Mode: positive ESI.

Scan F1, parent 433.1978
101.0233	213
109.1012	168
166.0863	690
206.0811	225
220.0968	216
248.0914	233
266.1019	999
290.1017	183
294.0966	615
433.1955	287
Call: The ion is C22H29N2O7+. Confidence 0.92. Elutes at 208 s.
Assigned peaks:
101.0233: C4H5O3+
109.1012: C8H13+
166.0863: C9H12NO2+
206.0811: C11H12NO3+
220.0968: C12H14NO3+
248.0914: C13H14NO4+
266.1019: C13H16NO5+
290.1017: C15H16NO5+
294.0966: C14H16NO6+
433.1955: C22H29N2O7+ precursor

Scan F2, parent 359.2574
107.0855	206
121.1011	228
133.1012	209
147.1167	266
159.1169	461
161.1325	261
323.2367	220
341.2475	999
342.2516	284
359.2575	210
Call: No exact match. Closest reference: Muricholic acid, CC(CCC(=O)O)C1CCC2C3C(O)C(O)C4CC(O)CCC4(C)C3CCC12C ([M+H-2H2O]+ 373.2737), shifted by -14.0157 (-CH2). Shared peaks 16, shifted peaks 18. Ion formula C23H35O3+. The scaffold is a hypothesis. Elutes at 210 s.
Assigned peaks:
107.0855: C8H11+
133.1012: C10H13+
147.1167: C11H15+
159.1169: C12H15+
161.1325: C12H17+
323.2367: C23H31O+ (2 H2O lost)
341.2475: C23H33O2+ (H2O lost)
359.2575: C23H35O3+ precursor

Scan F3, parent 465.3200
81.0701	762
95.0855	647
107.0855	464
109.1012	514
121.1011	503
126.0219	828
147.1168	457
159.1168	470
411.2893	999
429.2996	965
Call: The ion is C27H45O6+. Confidence 1.00. Elutes at 210 s.
Chance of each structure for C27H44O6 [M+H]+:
Ecdysone, CC(C(O)CCC(C)(C)O)C1CCC2(O)C3=CC(=O)C4CC(O)C(O)CC4(C)C3CCC12C, p=0.11
2-Deoxy-20-hydroxyecdysone, CC(C)(O)CCC(O)C(C)(O)C1CCC2(O)C3=CC(=O)C4CC(O)CCC4(C)C3CCC12C, p=0.04
other, p=0.85
Assigned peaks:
81.0701: C6H9+
95.0855: C7H11+
107.0855: C8H11+
109.1012: C8H13+
147.1168: C11H15+
159.1168: C12H15+
411.2893: C27H39O3+ (3 H2O lost)
429.2996: C27H41O4+ (2 H2O lost)

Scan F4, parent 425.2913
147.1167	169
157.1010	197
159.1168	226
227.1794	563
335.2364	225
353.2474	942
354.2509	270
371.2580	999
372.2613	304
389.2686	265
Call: Likely formula C24H40O6 ([M+H]+, ion C24H41O6+). Class: Steroids and steroid derivatives. Confidence 0.95. Elutes at 215 s.
Chance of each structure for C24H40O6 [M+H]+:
CC(CCC(=O)O)C1CCC2C3C(O)C(O)C4CC(O)CCC4(C)C3CC(O)C12C, p=0.17
CC(CCC(=O)O)C1(O)CCC2C3C(O)CC4CC(O)CCC4(C)C3CC(O)C21C, p=0.12
CC(CCC(=O)O)C1C(O)CC2C3C(O)CC4CC(O)CCC4(C)C3CC(O)C21C, p=0.08
1beta-Hydroxycholic acid, CC(CCC(=O)O)C1CCC2C3C(O)CC4CC(O)CC(O)C4(C)C3CC(O)C12C, p=0.08
other, p=0.55
Assigned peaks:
147.1167: C11H15+
157.1010: C12H13+
159.1168: C12H15+
227.1794: C17H23+
335.2364: C24H31O+ (H10O5 lost)
353.2474: C24H33O2+ (H8O4 lost)
371.2580: C24H35O3+ (3 H2O lost)
389.2686: C24H37O4+ (2 H2O lost)

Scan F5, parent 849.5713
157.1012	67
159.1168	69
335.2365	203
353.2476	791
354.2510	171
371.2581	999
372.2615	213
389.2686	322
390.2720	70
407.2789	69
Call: The ion is C48H81O12+. Class: Steroids and steroid derivatives. Confidence 1.00. Elutes at 221 s.
Chance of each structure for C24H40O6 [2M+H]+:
CC(CCC(=O)O)C1CCC2C3C(O)C(O)C4CC(O)CCC4(C)C3CC(O)C12C, p=0.30
1beta-Hydroxycholic acid, CC(CCC(=O)O)C1CCC2C3C(O)CC4CC(O)CC(O)C4(C)C3CC(O)C12C, p=0.07
2b-Hydroxycholate, CC(CCC(=O)O)C1CCC2C3C(O)CC4CC(O)C(O)CC4(C)C3CC(O)C12C, p=0.06
CC(CCC(=O)O)C1CCC2C3C(O)CC4(O)CC(O)CCC4(C)C3CC(O)C12C, p=0.04
other, p=0.53
Assigned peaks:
157.1012: C12H13+
159.1168: C12H15+
335.2365: C24H31O+
353.2476: C24H33O2+
371.2581: C24H35O3+
389.2686: C24H37O4+
407.2789: C24H39O5+

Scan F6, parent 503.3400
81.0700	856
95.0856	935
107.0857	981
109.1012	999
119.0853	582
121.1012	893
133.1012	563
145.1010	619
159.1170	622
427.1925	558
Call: The ion is C30H47O6+. Confidence 0.99. Elutes at 225 s.
Assigned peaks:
81.0700: C6H9+
95.0856: C7H11+
107.0857: C8H11+
109.1012: C8H13+
119.0853: C9H11+
133.1012: C10H13+
145.1010: C11H13+
159.1170: C12H15+

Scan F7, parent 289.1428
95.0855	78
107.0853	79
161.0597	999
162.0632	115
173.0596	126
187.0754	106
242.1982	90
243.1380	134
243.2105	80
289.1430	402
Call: Likely formula C17H20O4 ([M+H]+, ion C17H21O4+). Class: Prenol lipids. Confidence 0.96. Elutes at 227 s.
Chance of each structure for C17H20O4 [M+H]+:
CC1(C(=O)O)CCCC2(C)c3ccc(O)cc3C(=O)CC12, p=0.44
other, p=0.56
Assigned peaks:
95.0855: C7H11+
107.0853: C8H11+
161.0597: C10H9O2+
173.0596: C11H9O2+
187.0754: C12H11O2+
243.1380: C16H19O2+ (CH2O2 lost)
289.1430: C17H21O4+ precursor

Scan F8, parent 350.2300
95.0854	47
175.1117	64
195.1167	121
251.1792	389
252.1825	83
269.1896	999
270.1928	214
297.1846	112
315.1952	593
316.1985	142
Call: Likely formula C20H28O4 ([M+NH4]+, ion C20H32NO4+). Confidence 0.98. Elutes at 227 s.
Assigned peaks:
95.0854: C7H11+
175.1117: C12H15O+
251.1792: C19H23+ (CH9NO4 lost)
269.1896: C19H25O+ (CH7NO3 lost)
297.1846: C20H25O2+ (2 H2O + NH3 lost)
315.1952: C20H27O3+ (H2O + NH3 lost)

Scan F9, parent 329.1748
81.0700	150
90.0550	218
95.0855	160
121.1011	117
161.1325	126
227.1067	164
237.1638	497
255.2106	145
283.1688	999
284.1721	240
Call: The ion is C20H25O4+. Confidence 1.00. Elutes at 228 s.
Assigned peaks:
81.0700: C6H9+
95.0855: C7H11+
161.1325: C12H17+
227.1067: C15H15O2+
237.1638: C18H21+ (C2H4O4 lost)
283.1688: C19H23O2+ (CH2O2 lost)

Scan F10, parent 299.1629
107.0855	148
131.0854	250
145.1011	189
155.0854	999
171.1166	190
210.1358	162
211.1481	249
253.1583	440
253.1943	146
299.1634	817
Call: The ion is C19H23O3+. Confidence 1.00. Elutes at 230 s.
Assigned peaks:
107.0855: C8H11+
131.0854: C10H11+
145.1011: C11H13+
155.0854: C12H11+
171.1166: C13H15+
211.1481: C16H19+ (C3H4O3 lost)
253.1583: C18H21O+ (CH2O2 lost)
299.1634: C19H23O3+ precursor

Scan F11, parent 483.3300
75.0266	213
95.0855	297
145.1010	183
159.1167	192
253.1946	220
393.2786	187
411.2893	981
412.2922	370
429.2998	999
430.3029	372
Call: Likely formula C27H46O7 ([M+H]+, ion C27H47O7+). Class: Steroids and steroid derivatives. Confidence 0.95. Elutes at 233 s.
Assigned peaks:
95.0855: C7H11+
145.1010: C11H13+
159.1167: C12H15+
253.1946: C19H25+
393.2786: C27H37O2+ (H10O5 lost)
411.2893: C27H39O3+ (H8O4 lost)
429.2998: C27H41O4+ (3 H2O lost)

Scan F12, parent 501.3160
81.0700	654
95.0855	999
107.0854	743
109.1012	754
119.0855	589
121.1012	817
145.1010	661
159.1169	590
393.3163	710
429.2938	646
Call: The ion is C30H45O6+. Confidence 0.99. Elutes at 236 s.
Assigned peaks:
81.0700: C6H9+
95.0855: C7H11+
107.0854: C8H11+
109.1012: C8H13+
119.0855: C9H11+
145.1010: C11H13+
159.1169: C12H15+
393.3163: C28H41O+

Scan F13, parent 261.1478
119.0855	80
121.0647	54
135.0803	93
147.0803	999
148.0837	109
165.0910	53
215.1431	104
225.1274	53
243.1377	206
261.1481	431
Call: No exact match. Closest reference: 5-Methylmellein, Cc1ccc(O)c2c1CC(C)OC2=O ([M+H]+ 193.0859), shifted by +68.0626 (+C5H8). (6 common, 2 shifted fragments) Likely C16H20O3, observed as [M+H]+. Treat the relationship as a lead only. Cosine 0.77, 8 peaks. Elutes at 237 s.
Assigned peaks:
119.0855: C9H11+
147.0803: C10H11O+
165.0910: C10H13O2+ (C6H8O lost)
215.1431: C15H19O+ (CH2O2 lost)
243.1377: C16H19O2+ (H2O lost)
261.1481: C16H21O3+ precursor

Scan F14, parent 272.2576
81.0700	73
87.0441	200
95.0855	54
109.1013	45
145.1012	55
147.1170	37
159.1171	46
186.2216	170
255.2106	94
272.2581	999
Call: The ion is C16H34NO2+. Confidence 0.98. Elutes at 237 s.
Chance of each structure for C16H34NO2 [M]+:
3-carboxypropyl-decyl-dimethylazanium, CCCCCCCCCC[N+](C)(C)CCCC(=O)O, p=0.12
2-acetyloxyethyl-decyl-dimethylazanium, CCCCCCCCCC[N+](C)(C)CCOC(C)=O, p=0.06
other, p=0.82
Assigned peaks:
81.0700: C6H9+
87.0441: C4H7O2+
95.0855: C7H11+
109.1013: C8H13+
147.1170: C11H15+
186.2216: C12H28N+ (C4H6O2 lost)
272.2581: C16H34NO2+ precursor

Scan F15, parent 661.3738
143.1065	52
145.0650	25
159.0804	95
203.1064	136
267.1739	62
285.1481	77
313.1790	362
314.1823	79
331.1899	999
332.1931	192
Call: The ion is C40H53O8+. Confidence 0.97. Elutes at 240 s.
Assigned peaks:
143.1065: C8H15O2+
159.0804: C11H11O+
203.1064: C13H15O2+
267.1739: C19H23O+
285.1481: C18H21O3+
313.1790: C20H25O3+
331.1899: C20H27O4+

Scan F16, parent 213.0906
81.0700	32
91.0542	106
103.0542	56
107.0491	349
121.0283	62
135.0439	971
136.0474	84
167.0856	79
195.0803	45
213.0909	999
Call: The ion is C14H13O2+. Class: Stilbenes. Confidence 1.00. Elutes at 242 s.
Assigned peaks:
91.0542: C7H7+
103.0542: C8H7+
107.0491: C7H7O+
121.0283: C7H5O2+ (C7H8 lost)
135.0439: C8H7O2+ (C6H6 lost)
167.0856: C13H11+ (CH2O2 lost)
195.0803: C14H11O+ (H2O lost)
213.0909: C14H13O2+ precursor

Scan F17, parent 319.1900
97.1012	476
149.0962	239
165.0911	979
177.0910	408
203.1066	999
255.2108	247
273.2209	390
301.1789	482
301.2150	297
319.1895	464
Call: The ion is C19H27O4+. Confidence 1.00. Elutes at 243 s.
Assigned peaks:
97.1012: C7H13+
149.0962: C10H13O+
165.0911: C10H13O2+
177.0910: C11H13O2+
203.1066: C13H15O2+
301.1789: C19H25O3+ (H2O lost)
319.1895: C19H27O4+ precursor

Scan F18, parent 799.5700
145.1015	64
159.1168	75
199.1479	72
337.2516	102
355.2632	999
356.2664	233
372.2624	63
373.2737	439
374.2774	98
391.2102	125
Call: The ion is C48H79O9+. This ion alone may not settle the call. Confidence 0.91. Elutes at 245 s.
Assigned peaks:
145.1015: C11H13+
159.1168: C12H15+
199.1479: C15H19+
337.2516: C24H33O+
355.2632: C24H35O2+
373.2737: C24H37O3+
391.2102: C22H31O6+

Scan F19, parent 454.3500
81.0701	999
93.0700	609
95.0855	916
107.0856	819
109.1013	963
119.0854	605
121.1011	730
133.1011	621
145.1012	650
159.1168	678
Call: Likely formula C26H44O5 ([M+NH4]+, ion C26H48NO5+). Confidence 0.88. Elutes at 247 s.
Assigned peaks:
81.0701: C6H9+
93.0700: C7H9+
95.0855: C7H11+
107.0856: C8H11+
109.1013: C8H13+
119.0854: C9H11+
133.1011: C10H13+
145.1012: C11H13+
159.1168: C12H15+

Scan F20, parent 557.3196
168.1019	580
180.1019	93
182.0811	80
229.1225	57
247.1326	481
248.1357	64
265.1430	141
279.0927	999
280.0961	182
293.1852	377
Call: No confident match or formula. Elutes at 249 s.

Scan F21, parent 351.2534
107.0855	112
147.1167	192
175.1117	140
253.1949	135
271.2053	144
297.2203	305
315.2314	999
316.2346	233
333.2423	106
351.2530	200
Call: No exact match. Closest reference: 5beta-Bufol, CC(CCCC(C)(O)CO)C1CCC2C3C(O)CC4CC(O)CCC4(C)C3CC(O)C12C ([M+H-H2O]+ 435.3469), shifted by -84.0939 (-C6H12). (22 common, 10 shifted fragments) Ion formula C21H35O4+. The scaffold is a hypothesis. Elutes at 251 s.
Assigned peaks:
107.0855: C8H11+
147.1167: C11H15+
253.1949: C19H25+ (C2H10O4 lost)
271.2053: C19H27O+ (C2H8O3 lost)
297.2203: C21H29O+ (3 H2O lost)
315.2314: C21H31O2+ (2 H2O lost)
333.2423: C21H33O3+ (H2O lost)
351.2530: C21H35O4+ precursor

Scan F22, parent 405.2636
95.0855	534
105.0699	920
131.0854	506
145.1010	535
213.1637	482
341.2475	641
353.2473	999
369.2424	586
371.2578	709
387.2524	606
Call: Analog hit: a known compound | COC(=O)CCC(C)C1CCC2C3C(=O)C(O)C4CC(O)CCC4(C)C3CCC12C | [M+H]+ | delta -16.0313 | -CH4. 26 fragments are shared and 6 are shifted. So [M+H]+ of C24H36O5. The link is tentative. Elutes at 253 s.
Assigned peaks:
95.0855: C7H11+
105.0699: C8H9+
131.0854: C10H11+
145.1010: C11H13+
213.1637: C16H21+
341.2475: C23H33O2+ (CH2O2 + H2O lost)
369.2424: C24H33O3+ (2 H2O lost)
387.2524: C24H35O4+ (H2O lost)

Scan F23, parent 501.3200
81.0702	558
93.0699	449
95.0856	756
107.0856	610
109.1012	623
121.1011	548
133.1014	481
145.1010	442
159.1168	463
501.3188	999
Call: The ion is C30H45O6+. Confidence 0.99. Elutes at 256 s.
Assigned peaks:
81.0702: C6H9+
93.0699: C7H9+
95.0856: C7H11+
107.0856: C8H11+
109.1012: C8H13+
133.1014: C10H13+
145.1010: C11H13+
159.1168: C12H15+
501.3188: C30H45O6+ precursor

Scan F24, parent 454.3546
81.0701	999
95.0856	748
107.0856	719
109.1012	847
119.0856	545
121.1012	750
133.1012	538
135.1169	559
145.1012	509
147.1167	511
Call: Likely formula C26H44O5 ([M+NH4]+, ion C26H48NO5+). Confidence 0.88. Elutes at 258 s.
Assigned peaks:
81.0701: C6H9+
95.0856: C7H11+
107.0856: C8H11+
109.1012: C8H13+
119.0856: C9H11+
133.1012: C10H13+
135.1169: C10H15+
145.1012: C11H13+
147.1167: C11H15+

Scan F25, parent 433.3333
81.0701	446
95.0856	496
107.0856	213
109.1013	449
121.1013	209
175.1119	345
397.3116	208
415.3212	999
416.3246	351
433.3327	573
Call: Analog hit: cholestan-6-oxo-3,5-diol (LMST01010126) | CC(C)CCCC(C)C1CCC2C3CC(=O)C4(O)CC(O)CCC4(C)C3CCC12C | [M+H-H2O]+ | delta +31.9898 | +O2. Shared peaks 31, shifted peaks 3. That gives C27H45O4+. Likely change: two more oxygens. The formula is firmer than the structure. Elutes at 259 s.
Assigned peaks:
81.0701: C6H9+
95.0856: C7H11+
107.0856: C8H11+
109.1013: C8H13+
175.1119: C12H15O+
397.3116: C27H41O2+ (2 H2O lost)
415.3212: C27H43O3+ (H2O lost)
433.3327: C27H45O4+ precursor

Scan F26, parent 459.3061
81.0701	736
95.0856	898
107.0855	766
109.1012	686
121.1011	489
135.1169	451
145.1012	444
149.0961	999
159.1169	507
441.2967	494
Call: Ion formula probably C26H44NaO5+. This ion alone may not settle the call. Confidence 0.88. Elutes at 262 s.
Assigned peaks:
81.0701: C6H9+
95.0856: C7H11+
107.0855: C8H11+
109.1012: C8H13+
135.1169: C10H15+
145.1012: C11H13+
149.0961: C10H13O+
159.1169: C12H15+
441.2967: C26H42NaO4+ (H2O lost)

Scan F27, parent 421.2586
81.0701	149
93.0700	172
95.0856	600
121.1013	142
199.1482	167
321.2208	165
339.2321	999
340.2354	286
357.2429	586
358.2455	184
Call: The ion is C24H37O6+. Class: Steroids and steroid derivatives. Confidence 1.00. Elutes at 265 s.
Assigned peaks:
81.0701: C6H9+
93.0700: C7H9+
95.0856: C7H11+
199.1482: C15H19+
321.2208: C23H29O+
339.2321: C23H31O2+ (CH6O4 lost)
357.2429: C23H33O3+ (CH2O2 + H2O lost)

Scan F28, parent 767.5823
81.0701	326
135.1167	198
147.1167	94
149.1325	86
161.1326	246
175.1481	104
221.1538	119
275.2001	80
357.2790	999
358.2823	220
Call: The ion is C48H79O7+. This ion alone may not settle the call. Confidence 0.97. Elutes at 267 s.
Assigned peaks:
81.0701: C6H9+
135.1167: C10H15+
147.1167: C11H15+
149.1325: C11H17+
161.1326: C12H17+
175.1481: C13H19+
221.1538: C14H21O2+
275.2001: C18H27O2+
357.2790: C24H37O2+

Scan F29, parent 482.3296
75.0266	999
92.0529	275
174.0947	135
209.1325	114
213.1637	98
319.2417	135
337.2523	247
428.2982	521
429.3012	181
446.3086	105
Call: Likely formula C27H47NO4S ([M+H]+, ion C27H48NO4S+). Class: Steroids and steroid derivatives. Confidence 0.96. Elutes at 267 s.
Chance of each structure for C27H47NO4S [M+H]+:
CSCCNC(=O)CCC(C)C1CCC2C3C(O)CC4CC(O)CCC4(C)C3CC(O)C12C, p=0.45
CSCCNC(=O)CCC(C)C1CCC2C3C(O)C(O)C4CC(O)CCC4(C)C3CCC12C, p=0.14
CSCCNC(=O)CCC(C)C1C(O)CC2C3C(O)CC4CC(O)CCC4(C)C3CCC21C (in silico), p=0.03
other, p=0.38
Assigned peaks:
75.0266: C3H7S+
92.0529: C3H10NS+
174.0947: C8H16NOS+
209.1325: C16H17+
213.1637: C16H21+
319.2417: C24H31+
337.2523: C24H33O+
428.2982: C27H42NOS+ (3 H2O lost)
446.3086: C27H44NO2S+ (2 H2O lost)

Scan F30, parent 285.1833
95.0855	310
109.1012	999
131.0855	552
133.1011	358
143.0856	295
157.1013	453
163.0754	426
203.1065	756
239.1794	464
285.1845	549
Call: The ion is C19H25O2+. Confidence 1.00. Elutes at 273 s.
Assigned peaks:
95.0855: C7H11+
109.1012: C8H13+
131.0855: C10H11+
133.1011: C10H13+
143.0856: C11H11+
157.1013: C12H13+
163.0754: C10H11O2+
203.1065: C13H15O2+ (C6H10 lost)
239.1794: C18H23+ (CH2O2 lost)
285.1845: C19H25O2+ precursor

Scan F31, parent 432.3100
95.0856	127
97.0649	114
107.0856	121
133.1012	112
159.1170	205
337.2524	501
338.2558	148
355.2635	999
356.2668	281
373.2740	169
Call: Likely formula C26H38O4 ([M+NH4]+, ion C26H42NO4+). Class: Steroids and steroid derivatives. Confidence 0.83. Elutes at 277 s.
Assigned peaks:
95.0856: C7H11+
97.0649: C6H9O+
107.0856: C8H11+
133.1012: C10H13+
159.1170: C12H15+
337.2524: C24H33O+ (C2H9NO3 lost)
355.2635: C24H35O2+ (C2H7NO2 lost)
373.2740: C24H37O3+ (C2H5NO lost)

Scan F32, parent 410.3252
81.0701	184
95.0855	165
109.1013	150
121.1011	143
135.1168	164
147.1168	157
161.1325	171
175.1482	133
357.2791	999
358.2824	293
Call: C24H40O4, [M+NH4]+: ChenoDeoxyCholic acid or an isomer (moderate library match). CC(CCC(=O)O)C1CCC2C3C(O)CC4CC(O)CCC4(C)C3CCC12C Ambiguous: Deoxycholic acid (CC(CCC(=O)O)C1CCC2C3CCC4CC(O)CCC4(C)C3CC(O)C12C) fits too. (Steroids and steroid derivatives). Elutes at 279 s.
Assigned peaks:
81.0701: C6H9+
95.0855: C7H11+
109.1013: C8H13+
135.1168: C10H15+
147.1168: C11H15+
161.1325: C12H17+
175.1482: C13H19+
357.2791: C24H37O2+ (2 H2O + NH3 lost)

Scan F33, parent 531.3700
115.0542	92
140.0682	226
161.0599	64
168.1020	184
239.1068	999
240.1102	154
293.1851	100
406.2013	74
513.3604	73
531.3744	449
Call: Unassigned. Elutes at 279 s.

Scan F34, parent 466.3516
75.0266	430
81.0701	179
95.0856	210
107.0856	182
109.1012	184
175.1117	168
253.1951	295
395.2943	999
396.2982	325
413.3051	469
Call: Likely formula C27H44O5 ([M+NH4]+, ion C27H48NO5+). Class: Steroids and steroid derivatives. Confidence 0.95. Elutes at 280 s.
Assigned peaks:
81.0701: C6H9+
95.0856: C7H11+
107.0856: C8H11+
109.1012: C8H13+
175.1117: C12H15O+
253.1951: C19H25+
395.2943: C27H39O2+ (H9NO3 lost)
413.3051: C27H41O3+ (2 H2O + NH3 lost)

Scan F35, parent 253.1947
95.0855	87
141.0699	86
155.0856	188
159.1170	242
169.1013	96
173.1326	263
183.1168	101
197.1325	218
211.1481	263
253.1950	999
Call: The ion is C19H25+. Confidence 1.00. Elutes at 283 s.
Assigned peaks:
95.0855: C7H11+
141.0699: C11H9+
155.0856: C12H11+ (C7H14 lost)
159.1170: C12H15+ (C7H10 lost)
169.1013: C13H13+ (C6H12 lost)
173.1326: C13H17+ (C6H8 lost)
183.1168: C14H15+ (C5H10 lost)
197.1325: C15H17+ (C4H8 lost)
211.1481: C16H19+ (C3H6 lost)
253.1950: C19H25+ precursor

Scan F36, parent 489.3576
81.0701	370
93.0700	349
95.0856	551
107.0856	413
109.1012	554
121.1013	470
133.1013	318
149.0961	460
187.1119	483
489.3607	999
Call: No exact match. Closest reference: alisol A 24-acetate, CC(=O)OC(C(O)CC(C)C1=C2CC(O)C3C4(C)CCC(=O)C(C)(C)C4CCC3(C)C2(C)CC1)C(C)(C)O ([M+H-H2O]+ 515.3731), shifted by -26.0157 (-C2H2). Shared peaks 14, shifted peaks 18. That gives C30H49O5+. The formula is firmer than the structure. Elutes at 283 s.
Assigned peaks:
81.0701: C6H9+
93.0700: C7H9+
95.0856: C7H11+
107.0856: C8H11+
109.1012: C8H13+
133.1013: C10H13+
149.0961: C10H13O+
489.3607: C30H49O5+ precursor

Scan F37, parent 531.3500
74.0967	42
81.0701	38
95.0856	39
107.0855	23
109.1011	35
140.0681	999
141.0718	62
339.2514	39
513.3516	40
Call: Unassigned. Elutes at 286 s.

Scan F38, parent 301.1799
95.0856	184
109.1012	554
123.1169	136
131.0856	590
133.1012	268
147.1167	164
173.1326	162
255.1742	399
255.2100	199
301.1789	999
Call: Likely formula C19H24O3 ([M+H]+, ion C19H25O3+). Class: Prenol lipids. Confidence 0.93. Elutes at 286 s.
Chance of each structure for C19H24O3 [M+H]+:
Angustanoic acid G, CC(=O)c1ccc2c(c1)CCC1C(C)(C(=O)O)CCCC21C, p=0.49
other, p=0.51
Assigned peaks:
95.0856: C7H11+
109.1012: C8H13+
123.1169: C9H15+
131.0856: C10H11+
133.1012: C10H13+
147.1167: C11H15+
173.1326: C13H17+
255.1742: C18H23O+ (CH2O2 lost)
301.1789: C19H25O3+ precursor

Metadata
Species: Rattus norvegicus
Acquired on: Q Exactive
This injection: material: feces
Title: ONR RatStudy
Keywords: Sleep Deprivation
MassIVE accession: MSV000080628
